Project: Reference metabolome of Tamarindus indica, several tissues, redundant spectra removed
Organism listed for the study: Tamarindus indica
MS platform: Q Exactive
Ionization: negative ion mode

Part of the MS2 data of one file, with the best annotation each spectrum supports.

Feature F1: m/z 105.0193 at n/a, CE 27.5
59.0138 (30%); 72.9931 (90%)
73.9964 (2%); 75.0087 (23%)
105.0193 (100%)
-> Ion formula C3H5O4-; adduct and structure open.
Peaks:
59.0138 = C2H3O2- (loss of CH2O2)
72.9931 = C2HO3- (loss of CH4O)
75.0087 = C2H3O3- (loss of CH2O)
105.0193 = C3H5O4- (precursor)

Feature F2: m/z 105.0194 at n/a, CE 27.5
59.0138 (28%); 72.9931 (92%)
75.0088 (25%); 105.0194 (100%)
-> Ion formula C3H5O4-; adduct and structure open.
Peaks:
59.0138 = C2H3O2- (loss of CH2O2)
72.9931 = C2HO3- (loss of CH4O)
75.0088 = C2H3O3- (loss of CH2O)
105.0194 = C3H5O4- (precursor)

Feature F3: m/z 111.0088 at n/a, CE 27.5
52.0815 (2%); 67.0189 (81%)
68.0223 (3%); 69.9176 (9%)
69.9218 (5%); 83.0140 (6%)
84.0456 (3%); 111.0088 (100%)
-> Ion C5H3O3-, likely [M-H]- of C5H4O3; structure open.
Peaks:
67.0189 = C4H3O- (loss of CO2)
83.0140 = C4H3O2- (loss of CO)
111.0088 = C5H3O3- (precursor)
Ranked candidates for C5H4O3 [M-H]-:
2-Furoic acid, O=C(O)c1ccco1, p=16%
3-Furoic acid, O=C(O)c1ccoc1, p=7%
6-hydroxypyran-2-one, O=c1cccc(O)o1, p=5%
Itaconic anhydride, C=C1CC(=O)OC1=O, p=3%
other, p=69%

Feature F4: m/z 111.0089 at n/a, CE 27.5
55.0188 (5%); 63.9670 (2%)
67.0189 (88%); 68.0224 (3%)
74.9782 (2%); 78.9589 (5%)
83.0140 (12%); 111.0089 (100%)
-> Ion C5H3O3-, likely [M-H]- of C5H4O3; structure open.
Peaks:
55.0188 = C3H3O- (loss of C2O2)
67.0189 = C4H3O- (loss of CO2)
83.0140 = C4H3O2- (loss of CO)
111.0089 = C5H3O3- (precursor)
Ranked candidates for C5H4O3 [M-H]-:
O=C1C=CC(=CO)O1 (in silico), p=14%
3-hydroxy-2H-pyran-2-one, O=c1occcc1O, p=8%
Citraconic anhydride, CC1=CC(=O)OC1=O, p=5%
other, p=73%

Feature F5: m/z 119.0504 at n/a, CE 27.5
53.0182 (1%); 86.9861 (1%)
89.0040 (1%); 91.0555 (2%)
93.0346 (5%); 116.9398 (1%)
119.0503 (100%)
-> Ion C8H7O-, likely [M-H]- of C8H8O; structure open.
Peaks:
91.0555 = C7H7- (loss of CO)
93.0346 = C6H5O- (loss of C2H2)
119.0503 = C8H7O- (precursor)
Ranked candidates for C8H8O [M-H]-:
2-Ethenylphenol, C=Cc1ccccc1O, p=12%
4-Vinylphenol, [H]C=Cc1ccc(O)cc1, p=6%
other, p=82%

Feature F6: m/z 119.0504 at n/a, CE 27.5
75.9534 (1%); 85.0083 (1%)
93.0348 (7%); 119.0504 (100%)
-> Ion C8H7O-, likely [M-H]- of C8H8O; structure open.
Peaks:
93.0348 = C6H5O- (loss of C2H2)
119.0504 = C8H7O- (precursor)

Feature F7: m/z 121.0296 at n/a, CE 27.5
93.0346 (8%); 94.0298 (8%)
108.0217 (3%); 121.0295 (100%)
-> Ion C7H5O2-, likely [M-H]- of C7H6O2; structure open. Likely class: Organooxygen compounds.
Peaks:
93.0346 = C6H5O- (loss of CO)
108.0217 = C6H4O2-•
121.0295 = C7H5O2- (precursor)
Ranked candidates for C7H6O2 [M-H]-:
2-Hydroxybenzaldehyde, O=Cc1ccccc1O, p=32%
4-hydroxybenzaldehyde, O=Cc1ccc(O)cc1, p=26%
3-Hydroxybenzaldehyde, O=Cc1cccc(O)c1, p=12%
other, p=30%

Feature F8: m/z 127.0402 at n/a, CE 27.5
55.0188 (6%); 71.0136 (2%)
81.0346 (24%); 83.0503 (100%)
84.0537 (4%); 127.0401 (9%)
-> Ion formula C6H7O3-; adduct and structure open.
Peaks:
55.0188 = C3H3O- (loss of C3H4O2)
81.0346 = C5H5O- (loss of CH2O2)
83.0503 = C5H7O- (loss of CO2)
127.0401 = C6H7O3- (precursor)

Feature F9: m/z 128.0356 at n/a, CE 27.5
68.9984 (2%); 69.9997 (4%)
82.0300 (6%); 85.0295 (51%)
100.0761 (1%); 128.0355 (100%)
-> Ion formula C5H6NO3-; adduct and structure open.
Peaks:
82.0300 = C4H4NO- (loss of CH2O2)
85.0295 = C4H5O2- (loss of HNCO)
128.0355 = C5H6NO3- (precursor)

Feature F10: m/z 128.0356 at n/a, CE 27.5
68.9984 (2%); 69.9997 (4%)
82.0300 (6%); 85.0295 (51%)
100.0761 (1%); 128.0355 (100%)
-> Ion formula C5H6NO3-; adduct and structure open.
Peaks:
82.0300 = C4H4NO- (loss of CH2O2)
85.0295 = C4H5O2- (loss of HNCO)
128.0355 = C5H6NO3- (precursor)

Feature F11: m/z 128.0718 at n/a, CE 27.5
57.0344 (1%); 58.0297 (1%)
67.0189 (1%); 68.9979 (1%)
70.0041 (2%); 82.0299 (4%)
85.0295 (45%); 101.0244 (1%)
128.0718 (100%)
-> Ion C6H10NO2-, likely [M-H]- of C6H11NO2; structure open.
Peaks:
82.0299 = C4H4NO- (loss of C2H6O)
85.0295 = C4H5O2- (loss of C2H5N)
128.0718 = C6H10NO2- (precursor)

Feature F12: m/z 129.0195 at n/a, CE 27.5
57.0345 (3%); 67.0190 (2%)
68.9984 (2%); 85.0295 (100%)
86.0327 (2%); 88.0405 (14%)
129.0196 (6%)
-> Ion C5H5O4-, likely [M-H]- of C5H6O4; structure open.
Peaks:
85.0295 = C4H5O2- (loss of CO2)
129.0196 = C5H5O4- (precursor)
Ranked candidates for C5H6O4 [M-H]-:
Itaconic acid, C=C(CC(=O)O)C(=O)O, p=39%
O=C1CCC(C(=O)O)O1, p=7%
3-hydroxy-4-oxopent-2-enoic acid, CC(=O)C(O)=CC(=O)O, p=7%
other, p=47%

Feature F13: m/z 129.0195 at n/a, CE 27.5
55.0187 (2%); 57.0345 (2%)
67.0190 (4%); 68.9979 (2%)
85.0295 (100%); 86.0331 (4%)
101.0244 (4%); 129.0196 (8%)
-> Ion C5H5O4-, likely [M-H]- of C5H6O4; structure open.
Peaks:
85.0295 = C4H5O2- (loss of CO2)
101.0244 = C4H5O3- (loss of CO)
129.0196 = C5H5O4- (precursor)
Ranked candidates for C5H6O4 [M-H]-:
Citraconic acid, CC(=CC(=O)O)C(=O)O, p=41%
2-methyl-3,4-dioxobutanoic acid, CC(C(=O)O)C(=O)C=O, p=7%
O=C1CCC(C(=O)O)O1, p=4%
2,5-dioxopentanoic acid, O=CCCC(=O)C(=O)O, p=4%
other, p=44%

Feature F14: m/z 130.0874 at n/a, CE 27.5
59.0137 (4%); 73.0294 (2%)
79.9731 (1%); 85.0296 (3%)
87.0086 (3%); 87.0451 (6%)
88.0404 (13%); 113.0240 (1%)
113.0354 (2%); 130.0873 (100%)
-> Ion formula C6H12NO2-; adduct and structure open. Likely class: Carboxylic acids and derivatives.
Peaks:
59.0137 = C2H3O2- (loss of C4H9N)
73.0294 = C3H5O2- (loss of C3H7N)
85.0296 = C4H5O2- (loss of C2H7N)
87.0451 = C4H7O2- (loss of C2H5N)
88.0404 = C3H6NO2- (loss of C3H6)
130.0873 = C6H12NO2- (precursor)

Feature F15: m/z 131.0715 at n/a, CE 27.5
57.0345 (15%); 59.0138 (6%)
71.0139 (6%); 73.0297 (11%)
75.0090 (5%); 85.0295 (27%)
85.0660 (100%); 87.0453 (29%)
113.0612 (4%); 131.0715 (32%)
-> Ion formula C6H11O3-; adduct and structure open. Likely class: Fatty Acyls.
Peaks:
57.0345 = C3H5O- (loss of C3H6O2)
59.0138 = C2H3O2- (loss of C4H8O)
71.0139 = C3H3O2- (loss of C3H8O)
73.0297 = C3H5O2- (loss of C3H6O)
75.0090 = C2H3O3- (loss of C4H8)
85.0295 = C4H5O2- (loss of C2H6O)
85.0660 = C5H9O- (loss of CH2O2)
87.0453 = C4H7O2- (loss of C2H4O)
113.0612 = C6H9O2- (loss of H2O)
131.0715 = C6H11O3- (precursor)

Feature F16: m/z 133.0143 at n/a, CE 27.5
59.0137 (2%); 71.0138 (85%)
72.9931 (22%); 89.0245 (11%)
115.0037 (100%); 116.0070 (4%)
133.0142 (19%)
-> Ion formula C4H5O5-; adduct and structure open. Likely class: Hydroxy acids and derivatives.
Peaks:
71.0138 = C3H3O2- (loss of CH2O3)
72.9931 = C2HO3- (loss of C2H4O2)
89.0245 = C3H5O3- (loss of CO2)
115.0037 = C4H3O4- (loss of H2O)
133.0142 = C4H5O5- (precursor)

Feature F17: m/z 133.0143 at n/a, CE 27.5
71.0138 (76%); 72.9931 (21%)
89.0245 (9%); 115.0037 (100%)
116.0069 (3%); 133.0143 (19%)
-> Ion formula C4H5O5-; adduct and structure open. Likely class: Hydroxy acids and derivatives.
Peaks:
71.0138 = C3H3O2- (loss of CH2O3)
72.9931 = C2HO3- (loss of C2H4O2)
89.0245 = C3H5O3- (loss of CO2)
115.0037 = C4H3O4- (loss of H2O)
133.0143 = C4H5O5- (precursor)

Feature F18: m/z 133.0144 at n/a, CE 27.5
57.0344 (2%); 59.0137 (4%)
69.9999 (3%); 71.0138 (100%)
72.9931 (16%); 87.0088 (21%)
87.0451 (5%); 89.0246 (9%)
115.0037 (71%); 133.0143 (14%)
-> [M-H]-, C4H6O5, O=C(O)CC(O)C(=O)O, Malic acid [level 2]. Belongs to Organic acids and derivatives / Hydroxy acids and derivatives.
Peaks:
59.0137 = C2H3O2- acetate or sugar cross-ring ion
71.0138 = C3H3O2- (loss of CH2O3)
72.9931 = C2HO3- (loss of C2H4O2)
87.0088 = C3H3O3- (loss of CH2O2)
89.0246 = C3H5O3- (loss of CO2)
115.0037 = C4H3O4- (loss of H2O)
133.0143 = C4H5O5- (precursor)

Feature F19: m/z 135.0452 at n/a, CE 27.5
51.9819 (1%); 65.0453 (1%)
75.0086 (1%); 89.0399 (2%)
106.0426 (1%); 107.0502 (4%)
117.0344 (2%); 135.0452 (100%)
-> Ion formula C8H7O2-; adduct and structure open. Likely class: Phenols.
Peaks:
89.0399 = C7H5- (loss of CH2O2)
106.0426 = C7H6O-•
107.0502 = C7H7O- (loss of CO)
117.0344 = C8H5O- (loss of H2O)
135.0452 = C8H7O2- (precursor)

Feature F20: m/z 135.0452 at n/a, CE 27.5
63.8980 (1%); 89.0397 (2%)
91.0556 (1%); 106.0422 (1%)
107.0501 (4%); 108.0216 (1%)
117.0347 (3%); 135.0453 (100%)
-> Ion formula C8H7O2-; adduct and structure open. Likely class: Phenols.
Peaks:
89.0397 = C7H5- (loss of CH2O2)
91.0556 = C7H7- (loss of CO2)
106.0422 = C7H6O-•
107.0501 = C7H7O- (loss of CO)
108.0216 = C6H4O2-•
117.0347 = C8H5O- (loss of H2O)
135.0453 = C8H7O2- (precursor)

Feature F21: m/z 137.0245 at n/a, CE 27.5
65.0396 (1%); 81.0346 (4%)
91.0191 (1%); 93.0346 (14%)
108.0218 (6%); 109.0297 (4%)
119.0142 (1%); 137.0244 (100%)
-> Ion formula C7H5O3-; adduct and structure open. Likely class: Organooxygen compounds.
Peaks:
65.0396 = C5H5- (loss of C2O3)
81.0346 = C5H5O- (loss of C2O2)
93.0346 = C6H5O- (loss of CO2)
108.0218 = C6H4O2-•
109.0297 = C6H5O2- (loss of CO)
137.0244 = C7H5O3- (precursor)

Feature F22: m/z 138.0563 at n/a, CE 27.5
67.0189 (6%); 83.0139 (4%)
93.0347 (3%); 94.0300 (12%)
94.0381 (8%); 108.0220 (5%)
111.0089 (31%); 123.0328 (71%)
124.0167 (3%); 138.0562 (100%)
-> Ion formula C7H8NO2-; adduct and structure open.
Peaks:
67.0189 = C4H3O- (loss of C3H5NO)
83.0139 = C4H3O2- (loss of C3H5N)
93.0347 = C6H5O- (loss of CH3NO)
94.0300 = C5H4NO- (loss of C2H4O)
123.0328 = C6H5NO2-•
138.0562 = C7H8NO2- (precursor)

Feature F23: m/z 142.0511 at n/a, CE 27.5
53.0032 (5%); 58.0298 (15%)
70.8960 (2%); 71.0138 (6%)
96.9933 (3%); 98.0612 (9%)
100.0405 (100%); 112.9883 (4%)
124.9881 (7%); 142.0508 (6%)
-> Ion C6H8NO3-, likely [M-H]- of C6H9NO3; structure open.
Peaks:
53.0032 = C3HO- (loss of C3H7NO2)
58.0298 = C2H4NO- (loss of C4H4O2)
71.0138 = C3H3O2- (loss of C3H5NO)
98.0612 = C5H8NO- (loss of CO2)
100.0405 = C4H6NO2- (loss of C2H2O)
142.0508 = C6H8NO3- (precursor)
Ranked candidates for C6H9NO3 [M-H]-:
1-acetylazetidine-2-carboxylic acid, CC(=O)N1CCC1C(=O)O, p=15%
2-acetamidobut-2-enoic acid, CC=C(NC(C)=O)C(=O)O, p=8%
1-acetamidocyclopropane-1-carboxylic acid, CC(=O)NC1(C(=O)O)CC1, p=3%
other, p=74%

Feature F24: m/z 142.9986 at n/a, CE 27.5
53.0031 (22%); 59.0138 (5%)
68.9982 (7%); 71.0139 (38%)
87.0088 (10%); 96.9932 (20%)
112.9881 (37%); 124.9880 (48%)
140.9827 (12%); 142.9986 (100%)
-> Ion formula C5H3O5-; adduct and structure open.
Peaks:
53.0031 = C3HO- (loss of C2H2O4)
59.0138 = C2H3O2- (loss of C3O3)
68.9982 = C3HO2- (loss of C2H2O3)
71.0139 = C3H3O2- (loss of C2O3)
87.0088 = C3H3O3- (loss of C2O2)
96.9932 = C4HO3- (loss of CH2O2)
112.9881 = C4HO4- (loss of CH2O)
142.9986 = C5H3O5- (precursor)

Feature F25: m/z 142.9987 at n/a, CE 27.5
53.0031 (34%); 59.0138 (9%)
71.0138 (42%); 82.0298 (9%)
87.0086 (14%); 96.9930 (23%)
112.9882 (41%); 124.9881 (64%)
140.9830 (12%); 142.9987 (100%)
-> Ion formula C5H3O5-; adduct and structure open.
Peaks:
53.0031 = C3HO- (loss of C2H2O4)
59.0138 = C2H3O2- (loss of C3O3)
71.0138 = C3H3O2- (loss of C2O3)
87.0086 = C3H3O3- (loss of C2O2)
96.9930 = C4HO3- (loss of CH2O2)
112.9882 = C4HO4- (loss of CH2O)
142.9987 = C5H3O5- (precursor)

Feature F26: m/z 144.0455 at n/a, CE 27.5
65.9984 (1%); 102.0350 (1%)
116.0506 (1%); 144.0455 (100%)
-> Ion C9H6NO-, likely [M-H]- of C9H7NO; structure open.
Peaks:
65.9984 = C3NO- (loss of C6H6)
102.0350 = C7H4N- (loss of C2H2O)
116.0506 = C8H6N- (loss of CO)
144.0455 = C9H6NO- (precursor)
Ranked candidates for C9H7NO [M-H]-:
Benzoylacetonitrile, N#CCC(=O)c1ccccc1, p=29%
4-Hydroxyquinoline, Oc1ccnc2ccccc12, p=10%
other, p=61%

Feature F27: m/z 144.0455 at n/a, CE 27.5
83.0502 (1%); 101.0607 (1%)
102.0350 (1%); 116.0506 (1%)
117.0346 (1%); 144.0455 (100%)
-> Ion C9H6NO-, likely [M-H]- of C9H7NO; structure open.
Peaks:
102.0350 = C7H4N- (loss of C2H2O)
116.0506 = C8H6N- (loss of CO)
117.0346 = C8H5O- (loss of HCN)
144.0455 = C9H6NO- (precursor)
Ranked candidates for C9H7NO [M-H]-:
4-Hydroxyquinoline, Oc1ccnc2ccccc12, p=24%
3-Acetylbenzonitrile, CC(=O)c1cccc(C#N)c1, p=15%
4-acetylbenzonitrile, CC(=O)c1ccc(C#N)cc1, p=6%
2-Hydroxyquinoline, O=c1ccc2ccccc2[nH]1, p=4%
Benzoylacetonitrile, N#CCC(=O)c1ccccc1, p=3%
other, p=48%

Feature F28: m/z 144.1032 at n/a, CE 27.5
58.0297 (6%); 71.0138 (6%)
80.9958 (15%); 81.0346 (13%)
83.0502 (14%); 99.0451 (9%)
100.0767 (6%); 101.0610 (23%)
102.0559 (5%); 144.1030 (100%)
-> Ion formula C7H14NO2-; adduct and structure open.
Peaks:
58.0297 = C2H4NO- (loss of C5H10O)
71.0138 = C3H3O2- (loss of C4H11N)
81.0346 = C5H5O- (loss of C2H9NO)
83.0502 = C5H7O- (loss of C2H7NO)
99.0451 = C5H7O2- (loss of C2H7N)
100.0767 = C5H10NO- (loss of C2H4O)
101.0610 = C5H9O2- (loss of C2H5N)
102.0559 = C4H8NO2- (loss of C3H6)
144.1030 = C7H14NO2- (precursor)

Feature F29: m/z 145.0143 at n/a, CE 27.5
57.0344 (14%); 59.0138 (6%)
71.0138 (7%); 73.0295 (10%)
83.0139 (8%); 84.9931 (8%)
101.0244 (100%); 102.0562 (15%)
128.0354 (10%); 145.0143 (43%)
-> Ion C5H5O5-, likely [M-H]- of C5H6O5; structure open.
Peaks:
57.0344 = C3H5O- (loss of C2O4)
59.0138 = C2H3O2- (loss of C3H2O3)
71.0138 = C3H3O2- (loss of C2H2O3)
73.0295 = C3H5O2- (loss of C2O3)
83.0139 = C4H3O2- (loss of CH2O3)
84.9931 = C3HO3- (loss of C2H4O2)
101.0244 = C4H5O3- (loss of CO2)
145.0143 = C5H5O5- (precursor)
Ranked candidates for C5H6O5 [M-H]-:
Alpha-ketoglutaric acid, O=C(O)CCC(=O)C(=O)O, p=38%
2-(carboxymethyl)oxirane-2-carboxylic acid, O=C(O)CC1(C(=O)O)CO1, p=6%
5-hydroxy-2,4-dioxopentanoic acid, O=C(CO)CC(=O)C(=O)O, p=4%
oxetane-2,3-dicarboxylic acid, O=C(O)C1COC1C(=O)O, p=4%
other, p=48%

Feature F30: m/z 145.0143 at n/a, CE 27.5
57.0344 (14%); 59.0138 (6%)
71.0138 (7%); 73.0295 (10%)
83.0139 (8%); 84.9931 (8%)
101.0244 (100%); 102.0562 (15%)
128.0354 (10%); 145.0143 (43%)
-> Ion C5H5O5-, likely [M-H]- of C5H6O5; structure open.
Peaks:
57.0344 = C3H5O- (loss of C2O4)
59.0138 = C2H3O2- (loss of C3H2O3)
71.0138 = C3H3O2- (loss of C2H2O3)
73.0295 = C3H5O2- (loss of C2O3)
83.0139 = C4H3O2- (loss of CH2O3)
84.9931 = C3HO3- (loss of C2H4O2)
101.0244 = C4H5O3- (loss of CO2)
145.0143 = C5H5O5- (precursor)
Ranked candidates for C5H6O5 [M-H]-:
Alpha-ketoglutaric acid, O=C(O)CCC(=O)C(=O)O, p=38%
2-(carboxymethyl)oxirane-2-carboxylic acid, O=C(O)CC1(C(=O)O)CO1, p=6%
5-hydroxy-2,4-dioxopentanoic acid, O=C(CO)CC(=O)C(=O)O, p=4%
oxetane-2,3-dicarboxylic acid, O=C(O)C1COC1C(=O)O, p=4%
other, p=48%

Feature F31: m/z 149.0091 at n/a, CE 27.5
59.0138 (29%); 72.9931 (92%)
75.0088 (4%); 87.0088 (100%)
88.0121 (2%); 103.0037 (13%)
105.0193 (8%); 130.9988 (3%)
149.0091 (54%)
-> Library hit: Tartaric acid; C4H6O6; [M-H]-; C(=O)(O)C(O)C(O)C(=O)O. (Organic oxygen compounds / Organooxygen compounds).
Peaks:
59.0138 = C2H3O2- acetate or sugar cross-ring ion
72.9931 = C2HO3- (loss of C2H4O3)
75.0088 = C2H3O3- (loss of C2H2O3)
87.0088 = C3H3O3- (loss of CH2O3)
103.0037 = C3H3O4- (loss of CH2O2)
105.0193 = C3H5O4- (loss of CO2)
130.9988 = C4H3O5- (loss of H2O)
149.0091 = C4H5O6- (precursor)

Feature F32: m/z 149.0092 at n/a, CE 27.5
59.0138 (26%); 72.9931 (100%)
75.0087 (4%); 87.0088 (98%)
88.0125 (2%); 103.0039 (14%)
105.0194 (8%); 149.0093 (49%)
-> Tartaric acid, C4H6O6, [M-H]-, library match (level 2). SMILES O=C(O)C(O)C(O)C(=O)O. Belongs to Organic oxygen compounds / Organooxygen compounds.
Peaks:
59.0138 = C2H3O2- acetate or sugar cross-ring ion
72.9931 = C2HO3- (loss of C2H4O3)
75.0087 = C2H3O3- (loss of C2H2O3)
87.0088 = C3H3O3- (loss of CH2O3)
103.0039 = C3H3O4- (loss of CH2O2)
105.0194 = C3H5O4- (loss of CO2)
149.0093 = C4H5O6- (precursor)

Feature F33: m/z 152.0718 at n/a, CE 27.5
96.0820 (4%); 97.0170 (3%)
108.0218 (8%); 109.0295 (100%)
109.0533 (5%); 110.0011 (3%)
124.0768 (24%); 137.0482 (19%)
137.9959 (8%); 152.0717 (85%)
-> Ion C8H10NO2-, likely [M-H]- of C8H11NO2; structure open.
Peaks:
109.0295 = C6H5O2- (loss of C2H5N)
124.0768 = C7H10NO- (loss of CO)
137.0482 = C7H7NO2-•
152.0717 = C8H10NO2- (precursor)
Ranked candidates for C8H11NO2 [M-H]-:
C=C1CC(N(C)C)=C(O)C1=O, p=19%
Dopamine, NCCc1ccc(O)c(O)c1, p=4%
2-(dimethylamino)benzene-1,4-diol, CN(C)c1cc(O)ccc1O, p=4%
other, p=73%

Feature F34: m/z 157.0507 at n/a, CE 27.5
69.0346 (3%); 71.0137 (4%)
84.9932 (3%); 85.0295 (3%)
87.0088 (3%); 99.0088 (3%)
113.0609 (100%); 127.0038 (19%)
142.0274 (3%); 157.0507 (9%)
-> Ion C7H9O4-, likely [M-H]- of C7H10O4; structure open.
Peaks:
113.0609 = C6H9O2- (loss of CO2)
127.0038 = C5H3O4- (loss of C2H6)
157.0507 = C7H9O4- (precursor)
Ranked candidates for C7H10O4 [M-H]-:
2-ethylpent-2-enedioic acid, CCC(=CCC(=O)O)C(=O)O, p=8%
hept-2-enedioic acid, O=C(O)C=CCCCC(=O)O, p=6%
other, p=86%

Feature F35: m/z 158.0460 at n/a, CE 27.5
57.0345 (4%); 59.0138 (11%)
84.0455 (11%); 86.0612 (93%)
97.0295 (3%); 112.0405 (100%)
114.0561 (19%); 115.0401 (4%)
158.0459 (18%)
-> Ion formula C6H8NO4-; adduct and structure open.
Peaks:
59.0138 = C2H3O2- (loss of C4H5NO2)
84.0455 = C4H6NO- (loss of C2H2O3)
86.0612 = C4H8NO- (loss of C2O3)
112.0405 = C5H6NO2- (loss of CH2O2)
114.0561 = C5H8NO2- (loss of CO2)
115.0401 = C5H7O3- (loss of HNCO)
158.0459 = C6H8NO4- (precursor)

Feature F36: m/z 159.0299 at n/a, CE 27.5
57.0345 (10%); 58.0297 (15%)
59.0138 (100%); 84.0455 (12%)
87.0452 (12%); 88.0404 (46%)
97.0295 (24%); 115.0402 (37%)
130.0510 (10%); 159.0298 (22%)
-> Ion C6H7O5-, likely [M-H]- of C6H8O5; structure open.
Peaks:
57.0345 = C3H5O- (loss of C3H2O4)
59.0138 = C2H3O2- (loss of C4H4O3)
87.0452 = C4H7O2- (loss of C2O3)
97.0295 = C5H5O2- (loss of CH2O3)
115.0402 = C5H7O3- (loss of CO2)
159.0298 = C6H7O5- (precursor)
Ranked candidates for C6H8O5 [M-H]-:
2-oxoadipate, O=C(O)CCCC(=O)C(=O)O, p=35%
2,6-anhydro-3-deoxy-threo-hex-2-enonic acid, O=C(O)C1=CC(O)C(O)CO1, p=10%
O=CC(O)CCC(=O)C(=O)O (in silico), p=3%
other, p=52%

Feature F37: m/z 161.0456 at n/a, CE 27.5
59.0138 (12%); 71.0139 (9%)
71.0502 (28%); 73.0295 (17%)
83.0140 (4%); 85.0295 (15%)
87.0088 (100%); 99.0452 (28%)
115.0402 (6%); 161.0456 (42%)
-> Ion formula C6H9O5-; adduct and structure open.
Peaks:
59.0138 = C2H3O2- (loss of C4H6O3)
71.0139 = C3H3O2- (loss of C3H6O3)
71.0502 = C4H7O- (loss of C2H2O4)
73.0295 = C3H5O2- (loss of C3H4O3)
85.0295 = C4H5O2- (loss of C2H4O3)
87.0088 = C3H3O3- (loss of C3H6O2)
99.0452 = C5H7O2- (loss of CH2O3)
115.0402 = C5H7O3- (loss of CH2O2)
161.0456 = C6H9O5- (precursor)

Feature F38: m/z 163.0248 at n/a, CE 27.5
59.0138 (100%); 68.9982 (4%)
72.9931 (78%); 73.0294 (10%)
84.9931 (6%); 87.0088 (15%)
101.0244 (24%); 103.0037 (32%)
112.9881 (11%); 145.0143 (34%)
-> Ion formula C5H7O6-; adduct and structure open.
Peaks:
59.0138 = C2H3O2- (loss of C3H4O4)
68.9982 = C3HO2- (loss of C2H6O4)
72.9931 = C2HO3- (loss of C3H6O3)
73.0294 = C3H5O2- (loss of C2H2O4)
84.9931 = C3HO3- (loss of C2H6O3)
87.0088 = C3H3O3- (loss of C2H4O3)
101.0244 = C4H5O3- (loss of CH2O3)
103.0037 = C3H3O4- (loss of C2H4O2)
112.9881 = C4HO4- (loss of CH6O2)
145.0143 = C5H5O5- (loss of H2O)
